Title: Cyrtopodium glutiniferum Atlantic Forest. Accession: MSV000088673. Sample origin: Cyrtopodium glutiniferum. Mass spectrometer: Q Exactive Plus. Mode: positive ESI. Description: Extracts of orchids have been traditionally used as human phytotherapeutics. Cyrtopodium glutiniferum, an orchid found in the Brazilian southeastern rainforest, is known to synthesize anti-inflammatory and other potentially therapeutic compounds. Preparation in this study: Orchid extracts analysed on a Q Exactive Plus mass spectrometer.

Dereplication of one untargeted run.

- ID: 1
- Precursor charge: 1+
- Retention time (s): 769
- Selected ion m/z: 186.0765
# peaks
> mz 69.034 abund 37 "C4H5O+"
> mz 80.050 abund 32 "C5H6N+"
> mz 81.034 abund 73 "C5H5O+"
> mz 84.045 abund 26 "C4H6NO+"
> mz 85.029 abund 45 "C4H5O2+"
> mz 88.022 abund 76
> mz 109.029 abund 25 "C6H5O2+ (C2H7NO2 lost)"
> mz 122.061 abund 40 "C7H8NO+ (CH2O2 + H2O lost)"
> mz 126.056 abund 100 "C6H8NO2+ (C2H4O2 lost)"
> mz 127.040 abund 26 "C6H7O3+ (C2H5NO lost)"
> mz 138.055 abund 26 "C7H8NO2+ (CH4O2 lost)"
> mz 144.066 abund 87 "C6H10NO3+ (C2H2O lost)"
> mz 168.066 abund 31 "C8H10NO3+ (H2O lost)"
> mz 186.076 abund 69 "C8H12NO4+ precursor"
Interpretation: Composition C8H12NO4+; not identified further. Estimated probability 1.00.
Structure candidates, most likely first: 0.21 N-Acetyl-D-Mannosamine, CC(=O)NC(C=O)C(O)C(O)C(O)CO as [M+H-2H2O]+; 0.06 2-Acetamidoglucal, CC(=O)NC1=COC(CO)C(O)C1O as [M+H-H2O]+; 0.04 CC(=O)NC1C2OCC(O2)C(O)C1O as [M+H-H2O]+; 0.69 none of these

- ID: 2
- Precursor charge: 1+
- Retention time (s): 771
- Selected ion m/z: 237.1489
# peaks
> mz 59.050 abund 30 "C3H7O+"
> mz 81.071 abund 77 "C6H9+"
> mz 93.071 abund 45 "C7H9+"
> mz 95.086 abund 49 "C7H11+"
> mz 97.066 abund 25 "C6H9O+"
> mz 105.071 abund 27 "C8H9+"
> mz 107.086 abund 63 "C8H11+"
> mz 119.086 abund 27 "C9H11+"
> mz 121.102 abund 29 "C9H13+"
> mz 133.102 abund 21 "C10H13+"
> mz 135.117 abund 100 "C10H15+"
> mz 149.133 abund 31 "C11H17+ (C3H4O3 lost)"
> mz 161.133 abund 36 "C12H17+ (C2H4O3 lost)"
> mz 219.175 abund 43
Interpretation: Composition C14H21O3+; not identified further. Estimated probability 1.00.

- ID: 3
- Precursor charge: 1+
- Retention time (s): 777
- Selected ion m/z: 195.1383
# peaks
> mz 67.055 abund 23 "C5H7+"
> mz 79.055 abund 23 "C6H7+"
> mz 81.071 abund 73 "C6H9+"
> mz 89.060 abund 22
> mz 93.071 abund 78 "C7H9+"
> mz 95.086 abund 52 "C7H11+"
> mz 107.050 abund 19 "C7H7O+ (C5H12O lost)"
> mz 107.086 abund 28 "C8H11+ (C4H8O2 lost)"
> mz 133.102 abund 17 "C10H13+ (C2H6O2 lost)"
> mz 135.117 abund 100 "C10H15+ (C2H4O2 lost)"
> mz 149.133 abund 21 "C11H17+ (CH2O2 lost)"
> mz 159.117 abund 21 "C12H15+ (2 H2O lost)"
> mz 177.128 abund 39 "C12H17O+ (H2O lost)"
> mz 195.137 abund 25 "C12H19O2+ precursor"
Interpretation: Composition C12H19O2+; not identified further. Estimated probability 1.00.

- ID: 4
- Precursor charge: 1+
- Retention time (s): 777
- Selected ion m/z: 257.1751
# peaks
> mz 67.055 abund 41 "C5H7+"
> mz 79.055 abund 39 "C6H7+"
> mz 81.071 abund 46 "C6H9+"
> mz 95.086 abund 55 "C7H11+"
> mz 97.065 abund 67 "C6H9O+"
> mz 113.060 abund 36 "C6H9O2+"
> mz 131.086 abund 39 "C10H11+"
> mz 145.101 abund 44 "C11H13+"
> mz 183.101 abund 48
> mz 193.159 abund 85 "C13H21O+ (CH2O2 + H2O lost)"
> mz 197.154 abund 34 "C12H21O2+ (C2H4O2 lost)"
> mz 221.154 abund 100 "C14H21O2+ (2 H2O lost)"
> mz 229.106 abund 49
> mz 239.161 abund 47
Interpretation: Composition C14H25O4+; not identified further. Estimated probability 1.00.

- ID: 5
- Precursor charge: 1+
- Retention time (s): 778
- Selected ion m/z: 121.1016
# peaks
> mz 53.040 abund 7 "C4H5+ (C5H8 lost)"
> mz 67.055 abund 9 "C5H7+ (C4H6 lost)"
> mz 79.055 abund 35 "C6H7+ (C3H6 lost)"
> mz 80.050 abund 7
> mz 91.055 abund 35 "C7H7+ (C2H6 lost)"
> mz 93.046 abund 13
> mz 93.071 abund 100 "C7H9+ (C2H4 lost)"
> mz 94.042 abund 7
> mz 94.066 abund 26
> mz 94.074 abund 14
> mz 95.050 abund 10
> mz 103.055 abund 26
> mz 105.071 abund 35 "C8H9+ (CH4 lost)"
> mz 121.102 abund 55 "C9H13+ precursor"
Interpretation: Composition C9H13+; not identified further. Estimated probability 0.96.

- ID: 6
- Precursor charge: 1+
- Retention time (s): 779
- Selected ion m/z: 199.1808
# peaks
> mz 72.045 abund 7 "C3H6NO+"
> mz 74.097 abund 100 "C4H12N+"
> mz 75.101 abund 7
> mz 83.086 abund 7 "C6H11+"
> mz 100.076 abund 30 "C5H10NO+ (C6H13N lost)"
> mz 109.077 abund 4
> mz 121.076 abund 7
> mz 128.951 abund 4
> mz 135.092 abund 5
> mz 146.962 abund 5
> mz 163.087 abund 6
> mz 181.098 abund 6
> mz 182.082 abund 5
> mz 199.181 abund 35 "C11H23N2O+ precursor"
Interpretation: Likely formula C11H22N2O ([M+H]+, ion C11H23N2O+). Likely class: Organic carbonic acids and derivatives. Estimated probability 0.97.
Structure candidates for C11H22N2O [M+H]+, most likely first: 0.17 3-cyclohexyl-1,1-diethylurea, CCN(CC)C(=O)NC1CCCCC1; 0.05 3-(cyclopentylmethyl)-1,1-diethylurea, CCN(CC)C(=O)NCC1CCCC1; 0.78 none of these

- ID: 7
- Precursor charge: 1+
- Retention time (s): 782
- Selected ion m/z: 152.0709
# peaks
> mz 65.039 abund 81 "C5H5+ (C3H5NO2 lost)"
> mz 82.042 abund 29
> mz 93.071 abund 42 "C7H9+ (CHNO2 lost)"
> mz 95.050 abund 34 "C6H7O+ (C2H3NO lost)"
> mz 107.061 abund 30
> mz 108.045 abund 63 "C6H6NO+ (C2H4O lost)"
> mz 110.037 abund 74 "C6H6O2+•"
> mz 111.045 abund 100 "C6H7O2+ (C2H3N lost)"
> mz 125.060 abund 83 "C7H9O2+ (HCN lost)"
> mz 125.071 abund 81
> mz 126.055 abund 31 "C6H8NO2+ (C2H2 lost)"
> mz 135.055 abund 36
> mz 135.092 abund 40
> mz 152.071 abund 90 "C8H10NO2+ precursor"
Interpretation: Composition C8H10NO2+; not identified further. Estimated probability 1.00.

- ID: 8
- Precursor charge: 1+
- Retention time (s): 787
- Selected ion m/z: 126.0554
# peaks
> mz 53.039 abund 1
> mz 80.050 abund 4 "C5H6N+ (CH2O2 lost)"
> mz 81.034 abund 3 "C5H5O+ (CH3NO lost)"
> mz 108.045 abund 30 "C6H6NO+ (H2O lost)"
> mz 109.029 abund 1 "C6H5O2+ (NH3 lost)"
> mz 109.048 abund 3
> mz 126.055 abund 100 "C6H8NO2+ precursor"
Interpretation: Composition C6H8NO2+; not identified further. Estimated probability 1.00.

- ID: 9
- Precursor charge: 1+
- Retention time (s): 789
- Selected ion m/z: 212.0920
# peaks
> mz 69.034 abund 18 "C4H5O+"
> mz 81.034 abund 21 "C5H5O+"
> mz 81.071 abund 15 "C6H9+"
> mz 88.076 abund 100 "C4H10NO+"
> mz 91.055 abund 27 "C7H7+"
> mz 98.061 abund 35 "C5H8NO+"
> mz 107.086 abund 15 "C8H11+"
> mz 111.044 abund 14 "C6H7O2+"
> mz 138.092 abund 14 "C8H12NO+ (C2H2O3 lost)"
> mz 144.081 abund 16
> mz 164.071 abund 26 "C9H10NO2+ (CH4O2 lost)"
> mz 194.082 abund 27 "C10H12NO3+ (H2O lost)"
> mz 195.114 abund 15
> mz 212.095 abund 34 "C10H14NO4+ precursor"
Interpretation: Composition C10H14NO4+; not identified further. Estimated probability 0.99.

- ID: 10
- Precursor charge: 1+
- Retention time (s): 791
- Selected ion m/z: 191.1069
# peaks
> mz 67.055 abund 16 "C5H7+"
> mz 79.055 abund 13 "C6H7+"
> mz 91.055 abund 23 "C7H7+"
> mz 95.050 abund 14 "C6H7O+ (C6H8O lost)"
> mz 105.071 abund 22 "C8H9+ (C4H6O2 lost)"
> mz 107.050 abund 28 "C7H7O+ (C5H8O lost)"
> mz 131.086 abund 31 "C10H11+ (C2H4O2 lost)"
> mz 133.065 abund 32 "C9H9O+ (C3H6O lost)"
> mz 133.102 abund 18 "C10H13+ (C2H2O2 lost)"
> mz 145.102 abund 36 "C11H13+ (CH2O2 lost)"
> mz 155.086 abund 16 "C12H11+ (2 H2O lost)"
> mz 163.112 abund 17 "C11H15O+ (CO lost)"
> mz 173.097 abund 46 "C12H13O+ (H2O lost)"
> mz 191.107 abund 100 "C12H15O2+ precursor"
Interpretation: Composition C12H15O2+; not identified further. Possibly formed in the source. Estimated probability 1.00.

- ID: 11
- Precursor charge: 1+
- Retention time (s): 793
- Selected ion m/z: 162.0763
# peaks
> mz 58.030 abund 18 "C2H4NO+"
> mz 60.045 abund 50 "C2H6NO+"
> mz 69.034 abund 11 "C4H5O+ (C2H7NO3 lost)"
> mz 84.045 abund 12 "C4H6NO+ (C2H6O3 lost)"
> mz 85.029 abund 46 "C4H5O2+ (C2H7NO2 lost)"
> mz 86.024 abund 38 "C3H4NO2+ (C3H8O2 lost)"
> mz 97.029 abund 10 "C5H5O2+ (CH7NO2 lost)"
> mz 98.061 abund 25 "C5H8NO+ (CH2O2 + H2O lost)"
> mz 103.055 abund 11
> mz 116.071 abund 28 "C5H10NO2+ (CH2O2 lost)"
> mz 126.055 abund 29 "C6H8NO2+ (2 H2O lost)"
> mz 131.050 abund 27
> mz 144.066 abund 100 "C6H10NO3+ (H2O lost)"
> mz 162.077 abund 52 "C6H12NO4+ precursor"
Interpretation: Composition C6H12NO4+; not identified further. Estimated probability 1.00.
Structure candidates, most likely first: 0.11 2-amino-3,4,5,6-tetrahydroxyhexanal, NC(C=O)C(O)C(O)C(O)CO as [M+H-H2O]+; 0.05 Glucosamine, NC1C(O)OC(CO)C(O)C1O as [M+H-H2O]+; 0.03 3-amino-2,3-dideoxy-scyllo-inosose, NC1CC(=O)C(O)C(O)C1O as [M+H]+; 0.81 none of these

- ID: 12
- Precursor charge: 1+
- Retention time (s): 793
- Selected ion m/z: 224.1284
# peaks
> mz 58.066 abund 12 "C3H8N+"
> mz 60.082 abund 9 "C3H10N+"
> mz 79.055 abund 22 "C6H7+"
> mz 81.034 abund 13 "C5H5O+"
> mz 91.055 abund 17 "C7H7+"
> mz 93.071 abund 57 "C7H9+"
> mz 119.050 abund 11 "C8H7O+"
> mz 121.065 abund 28 "C8H9O+"
> mz 123.081 abund 10 "C8H11O+"
> mz 165.055 abund 52 "C9H9O3+ (C3H9N lost)"
> mz 167.071 abund 11 "C9H11O3+ (C3H7N lost)"
> mz 207.065 abund 9
> mz 207.113 abund 11
> mz 224.129 abund 100 "C12H18NO3+ precursor"
Interpretation: Composition C12H18NO3+; not identified further. Estimated probability 0.94.

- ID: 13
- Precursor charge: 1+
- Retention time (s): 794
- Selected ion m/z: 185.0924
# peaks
> mz 84.045 abund 20 "C4H6NO+"
> mz 98.061 abund 20 "C5H8NO+ (C3H5NO2 lost)"
> mz 107.061 abund 40 "C6H7N2+ (C2H6O3 lost)"
> mz 121.077 abund 52 "C7H9N2+ (CH2O2 + H2O lost)"
> mz 122.061 abund 45 "C7H8NO+ (CH5NO2 lost)"
> mz 126.056 abund 76 "C6H8NO2+ (C2H5NO lost)"
> mz 137.071 abund 23 "C7H9N2O+ (CH4O2 lost)"
> mz 138.056 abund 22 "C7H8NO2+ (CH5NO lost)"
> mz 144.066 abund 100 "C6H10NO3+ (C2H3N lost)"
> mz 149.071 abund 76 "C8H9N2O+ (2 H2O lost)"
> mz 150.055 abund 19 "C8H8NO2+ (H2O + NH3 lost)"
> mz 167.082 abund 71 "C8H11N2O2+ (H2O lost)"
> mz 168.066 abund 27 "C8H10NO3+ (NH3 lost)"
> mz 185.093 abund 62 "C8H13N2O3+ precursor"
Interpretation: Composition C8H13N2O3+; not identified further. Estimated probability 0.99.

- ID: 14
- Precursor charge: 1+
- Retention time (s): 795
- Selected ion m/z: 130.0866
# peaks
> mz 67.055 abund 3
> mz 70.066 abund 3
> mz 74.097 abund 3
> mz 83.050 abund 3
> mz 84.082 abund 100 "C5H10N+ (CH2O2 lost)"
> mz 85.085 abund 9
> mz 91.055 abund 4
> mz 95.050 abund 5 "C6H7O+ (H2O + NH3 lost)"
> mz 103.055 abund 17
> mz 113.060 abund 3
> mz 130.086 abund 43 "C6H12NO2+ precursor"
Interpretation: Likely formula C6H11NO2 ([M+H]+, ion C6H12NO2+). Estimated probability 0.91.

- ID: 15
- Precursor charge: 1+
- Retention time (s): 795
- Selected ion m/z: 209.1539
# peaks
> mz 91.055 abund 32 "C7H7+"
> mz 93.071 abund 32 "C7H9+"
> mz 95.086 abund 34 "C7H11+"
> mz 106.042 abund 36 "C7H6O+•"
> mz 109.065 abund 100 "C7H9O+"
> mz 121.065 abund 59 "C8H9O+ (C5H12O lost)"
> mz 135.081 abund 36 "C9H11O+ (C4H10O lost)"
> mz 149.060 abund 62
> mz 149.097 abund 43 "C10H13O+ (C3H8O lost)"
> mz 151.112 abund 53 "C10H15O+ (C3H6O lost)"
> mz 163.112 abund 39 "C11H15O+ (C2H6O lost)"
> mz 177.055 abund 34
> mz 191.107 abund 67
> mz 191.143 abund 53 "C13H19O+ (H2O lost)"
Interpretation: Composition C13H21O2+; not identified further. Possibly formed in the source. Estimated probability 1.00.

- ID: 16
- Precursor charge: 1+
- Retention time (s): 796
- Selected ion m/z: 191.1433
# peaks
> mz 58.066 abund 17
> mz 105.071 abund 55 "C8H9+ (C5H10O lost)"
> mz 107.086 abund 16 "C8H11+ (C5H8O lost)"
> mz 109.065 abund 19 "C7H9O+ (C6H10 lost)"
> mz 109.102 abund 38 "C8H13+ (C5H6O lost)"
> mz 121.102 abund 14 "C9H13+ (C4H6O lost)"
> mz 131.050 abund 14
> mz 131.086 abund 24 "C10H11+ (C3H8O lost)"
> mz 133.065 abund 100 "C9H9O+ (C4H10 lost)"
> mz 135.081 abund 47 "C9H11O+ (C4H8 lost)"
> mz 145.102 abund 14 "C11H13+ (C2H6O lost)"
> mz 163.076 abund 16
> mz 173.133 abund 23 "C13H17+ (H2O lost)"
> mz 191.143 abund 68 "C13H19O+ precursor"
Interpretation: Composition C13H19O+; not identified further. Possibly formed in the source. Estimated probability 1.00.

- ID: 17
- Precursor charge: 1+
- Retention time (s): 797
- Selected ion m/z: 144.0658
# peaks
> mz 62.930 abund 6
> mz 70.066 abund 11 "C4H8N+ (C2H2O3 lost)"
> mz 81.034 abund 7 "C5H5O+ (CH5NO2 lost)"
> mz 84.045 abund 14 "C4H6NO+ (C2H4O2 lost)"
> mz 85.029 abund 16 "C4H5O2+ (C2H5NO lost)"
> mz 86.024 abund 7 "C3H4NO2+ (C3H6O lost)"
> mz 96.045 abund 11 "C5H6NO+ (CH4O2 lost)"
> mz 97.029 abund 6 "C5H5O2+ (CH5NO lost)"
> mz 98.061 abund 42 "C5H8NO+ (CH2O2 lost)"
> mz 98.097 abund 17
> mz 99.045 abund 10 "C5H7O2+ (CH3NO lost)"
> mz 121.967 abund 31
> mz 126.055 abund 23 "C6H8NO2+ (H2O lost)"
> mz 144.066 abund 100 "C6H10NO3+ precursor"
Interpretation: Composition C6H10NO3+; not identified further. Estimated probability 1.00.

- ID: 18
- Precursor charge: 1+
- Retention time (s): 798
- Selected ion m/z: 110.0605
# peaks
> mz 55.055 abund 4 "C4H7+ (C2HNO lost)"
> mz 65.039 abund 2 "C5H5+ (CH3NO lost)"
> mz 67.042 abund 1
> mz 67.055 abund 1 "C5H7+ (HNCO lost)"
> mz 68.050 abund 2 "C4H6N+ (C2H2O lost)"
> mz 68.058 abund 1
> mz 69.034 abund 1 "C4H5O+ (C2H3N lost)"
> mz 69.045 abund 1
> mz 82.053 abund 1
> mz 82.066 abund 4 "C5H8N+ (CO lost)"
> mz 83.050 abund 9 "C5H7O+ (HCN lost)"
> mz 83.061 abund 2
> mz 93.045 abund 2
> mz 110.061 abund 100 "C6H8NO+ precursor"
Interpretation: Composition C6H8NO+; not identified further. Estimated probability 0.95.

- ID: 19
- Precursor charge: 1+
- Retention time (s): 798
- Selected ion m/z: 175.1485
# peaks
> mz 74.061 abund 13
> mz 80.050 abund 9
> mz 81.034 abund 9
> mz 81.071 abund 11 "C6H9+ (C7H10 lost)"
> mz 91.055 abund 13 "C7H7+ (C6H12 lost)"
> mz 105.071 abund 23 "C8H9+ (C5H10 lost)"
> mz 119.086 abund 59 "C9H11+ (C4H8 lost)"
> mz 120.089 abund 9
> mz 133.102 abund 66 "C10H13+ (C3H6 lost)"
> mz 134.105 abund 10
> mz 147.117 abund 10 "C11H15+ (C2H4 lost)"
> mz 148.076 abund 9
> mz 158.082 abund 25
> mz 175.149 abund 100 "C13H19+ precursor"
Interpretation: Composition C13H19+; not identified further. Estimated probability 0.99.

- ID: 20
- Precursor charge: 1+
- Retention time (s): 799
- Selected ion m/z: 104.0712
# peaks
> mz 53.040 abund 14
> mz 58.066 abund 38 "C3H8N+ (CH2O2 lost)"
> mz 60.082 abund 28 "C3H10N+ (CO2 lost)"
> mz 69.034 abund 24 "C4H5O+ (H2O + NH3 lost)"
> mz 79.055 abund 39
> mz 86.061 abund 40 "C4H8NO+ (H2O lost)"
> mz 87.045 abund 100 "C4H7O2+ (NH3 lost)"
> mz 95.050 abund 15
> mz 104.071 abund 19 "C4H10NO2+ precursor"
Interpretation: Likely formula C4H9NO2 ([M+H]+, ion C4H10NO2+). Estimated probability 0.99.
Structure candidates for C4H9NO2 [M+H]+, most likely first: 0.16 gamma-Aminobutyric acid, NCCCC(=O)O; 0.84 none of these

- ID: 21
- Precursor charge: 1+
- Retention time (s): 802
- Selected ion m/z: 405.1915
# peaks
> mz 70.066 abund 10
> mz 105.070 abund 5 "C8H9+"
> mz 107.050 abund 10 "C7H7O+"
> mz 131.050 abund 10 "C9H7O+"
> mz 133.065 abund 6 "C9H9O+"
> mz 137.060 abund 6 "C8H9O2+"
> mz 161.060 abund 5 "C10H9O2+"
> mz 163.075 abund 11
> mz 167.071 abund 100 "C9H11O3+"
> mz 168.073 abund 9
> mz 193.087 abund 18 "C11H13O3+"
> mz 355.155 abund 8 "C21H23O5+ (CH6O2 lost)"
> mz 387.180 abund 6
> mz 405.192 abund 15 "C22H29O7+ precursor"
Interpretation: Composition C22H29O7+; not identified further. Estimated probability 1.00.

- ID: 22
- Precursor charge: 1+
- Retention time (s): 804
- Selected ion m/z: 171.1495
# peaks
> mz 55.055 abund 9 "C4H7+"
> mz 72.045 abund 72 "C3H6NO+ (C6H13N lost)"
> mz 83.086 abund 21 "C6H11+ (C3H8N2O lost)"
> mz 89.072 abund 89 "C3H9N2O+ (C6H10 lost)"
> mz 90.075 abund 4
> mz 98.061 abund 7 "C5H8NO+ (C4H11N lost)"
> mz 111.056 abund 4
> mz 126.056 abund 35
> mz 126.092 abund 4 "C7H12NO+ (C2H7N lost)"
> mz 144.066 abund 4
> mz 148.978 abund 6
> mz 153.066 abund 5
> mz 154.087 abund 4
> mz 171.150 abund 100 "C9H19N2O+ precursor"
Interpretation: Likely formula C9H18N2O ([M+H]+, ion C9H19N2O+). Estimated probability 0.95.
Structure candidates for C9H18N2O [M+H]+, most likely first: 0.20 3-Cyclohexyl-1,1-dimethylurea, CN(C)C(=O)NC1CCCCC1; 0.80 none of these

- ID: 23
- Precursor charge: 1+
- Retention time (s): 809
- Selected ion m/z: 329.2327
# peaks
> mz 67.055 abund 50 "C5H7+"
> mz 79.055 abund 40 "C6H7+"
> mz 81.071 abund 100 "C6H9+"
> mz 93.071 abund 46 "C7H9+"
> mz 95.086 abund 62 "C7H11+"
> mz 99.081 abund 55 "C6H11O+"
> mz 119.086 abund 44 "C9H11+"
> mz 121.102 abund 48 "C9H13+"
> mz 123.081 abund 34 "C8H11O+"
> mz 125.097 abund 38 "C8H13O+"
> mz 135.117 abund 37 "C10H15+"
> mz 275.201 abund 57 "C18H27O2+ (3 H2O lost)"
> mz 293.211 abund 78
> mz 311.221 abund 54
Interpretation: Composition C18H33O5+; not identified further. Estimated probability 1.00.

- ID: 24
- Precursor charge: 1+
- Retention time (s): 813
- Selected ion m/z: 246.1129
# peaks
> mz 122.061 abund 3
> mz 185.084 abund 3
> mz 200.108 abund 100 "C13H14NO+ (CH2O2 lost)"
> mz 201.111 abund 18
> mz 218.118 abund 3
> mz 228.102 abund 13 "C14H14NO2+ (H2O lost)"
> mz 229.105 abund 3
> mz 246.113 abund 86 "C14H16NO3+ precursor"
Interpretation: Composition C14H16NO3+; not identified further. Estimated probability 1.00.

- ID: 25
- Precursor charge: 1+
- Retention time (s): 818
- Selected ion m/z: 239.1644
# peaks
> mz 67.055 abund 56 "C5H7+"
> mz 81.071 abund 64 "C6H9+"
> mz 89.060 abund 100
> mz 93.071 abund 42 "C7H9+"
> mz 95.086 abund 79 "C7H11+"
> mz 105.071 abund 36 "C8H9+"
> mz 109.102 abund 45 "C8H13+"
> mz 119.086 abund 53 "C9H11+"
> mz 123.081 abund 37 "C8H11O+"
> mz 133.086 abund 45
> mz 137.096 abund 56 "C9H13O+"
> mz 175.149 abund 41 "C13H19+ (CH2O2 + H2O lost)"
> mz 221.154 abund 69 "C14H21O2+ (H2O lost)"
> mz 239.165 abund 64 "C14H23O3+ precursor"
Interpretation: Composition C14H23O3+; not identified further. Estimated probability 1.00.

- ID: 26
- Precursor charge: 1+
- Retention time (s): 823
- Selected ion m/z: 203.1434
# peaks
> mz 84.045 abund 6
> mz 91.055 abund 10 "C7H7+"
> mz 95.086 abund 6 "C7H11+"
> mz 105.071 abund 16 "C8H9+ (C6H10O lost)"
> mz 119.086 abund 12 "C9H11+ (C5H8O lost)"
> mz 126.055 abund 10
> mz 129.070 abund 10 "C10H9+ (C4H10O lost)"
> mz 133.102 abund 10 "C10H13+ (C4H6O lost)"
> mz 144.066 abund 8
> mz 147.081 abund 26 "C10H11O+ (C4H8 lost)"
> mz 147.117 abund 25 "C11H15+ (C3H4O lost)"
> mz 161.133 abund 5 "C12H17+ (C2H2O lost)"
> mz 185.133 abund 5 "C14H17+ (H2O lost)"
> mz 203.144 abund 100 "C14H19O+ precursor"
Interpretation: Composition C14H19O+; not identified further. Estimated probability 0.99.

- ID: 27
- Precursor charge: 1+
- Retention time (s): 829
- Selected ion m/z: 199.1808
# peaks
> mz 72.045 abund 7 "C3H6NO+"
> mz 74.097 abund 100 "C4H12N+"
> mz 75.101 abund 5
> mz 83.086 abund 8 "C6H11+"
> mz 100.076 abund 33 "C5H10NO+ (C6H13N lost)"
> mz 109.077 abund 4 "C6H9N2+ (C5H14O lost)"
> mz 121.077 abund 5
> mz 128.951 abund 4
> mz 135.092 abund 4
> mz 146.962 abund 5
> mz 163.087 abund 9
> mz 181.098 abund 7
> mz 182.082 abund 5
> mz 199.181 abund 34 "C11H23N2O+ precursor"
Interpretation: Likely formula C11H22N2O ([M+H]+, ion C11H23N2O+). Likely class: Organic carbonic acids and derivatives. Estimated probability 0.97.
Structure candidates for C11H22N2O [M+H]+, most likely first: 0.17 3-cyclohexyl-1,1-diethylurea, CCN(CC)C(=O)NC1CCCCC1; 0.05 3-(cyclopentylmethyl)-1,1-diethylurea, CCN(CC)C(=O)NCC1CCCC1; 0.78 none of these

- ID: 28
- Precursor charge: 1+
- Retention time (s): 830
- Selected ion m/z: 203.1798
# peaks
> mz 85.029 abund 31
> mz 91.055 abund 24 "C7H7+"
> mz 95.086 abund 40 "C7H11+"
> mz 105.071 abund 52 "C8H9+ (C7H14 lost)"
> mz 109.102 abund 33 "C8H13+ (C7H10 lost)"
> mz 119.086 abund 43 "C9H11+ (C6H12 lost)"
> mz 126.056 abund 44
> mz 133.102 abund 35 "C10H13+ (C5H10 lost)"
> mz 144.066 abund 44
> mz 147.081 abund 31
> mz 147.117 abund 75 "C11H15+ (C4H8 lost)"
> mz 162.077 abund 39
> mz 163.112 abund 36
> mz 203.180 abund 100 "C15H23+ precursor"
Interpretation: Composition C15H23+; not identified further. Estimated probability 1.00.

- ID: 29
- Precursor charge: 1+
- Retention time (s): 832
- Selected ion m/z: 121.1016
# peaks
> mz 79.055 abund 37 "C6H7+ (C3H6 lost)"
> mz 80.050 abund 11
> mz 81.034 abund 8
> mz 91.055 abund 40 "C7H7+ (C2H6 lost)"
> mz 93.046 abund 20
> mz 93.071 abund 100 "C7H9+ (C2H4 lost)"
> mz 94.042 abund 12
> mz 94.066 abund 38
> mz 94.074 abund 14
> mz 95.050 abund 11
> mz 103.055 abund 41
> mz 104.059 abund 9
> mz 105.071 abund 37 "C8H9+ (CH4 lost)"
> mz 121.102 abund 55 "C9H13+ precursor"
Interpretation: Composition C9H13+; not identified further. Estimated probability 0.96.

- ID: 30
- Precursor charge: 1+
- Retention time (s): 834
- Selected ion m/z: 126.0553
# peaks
> mz 53.039 abund 1 "C4H5+ (C2H3NO2 lost)"
> mz 80.050 abund 3 "C5H6N+ (CH2O2 lost)"
> mz 81.034 abund 2 "C5H5O+ (CH3NO lost)"
> mz 98.061 abund 1
> mz 108.045 abund 29 "C6H6NO+ (H2O lost)"
> mz 109.029 abund 2 "C6H5O2+ (NH3 lost)"
> mz 109.048 abund 4
> mz 126.055 abund 100 "C6H8NO2+ precursor"
Interpretation: Composition C6H8NO2+; not identified further. Estimated probability 1.00.
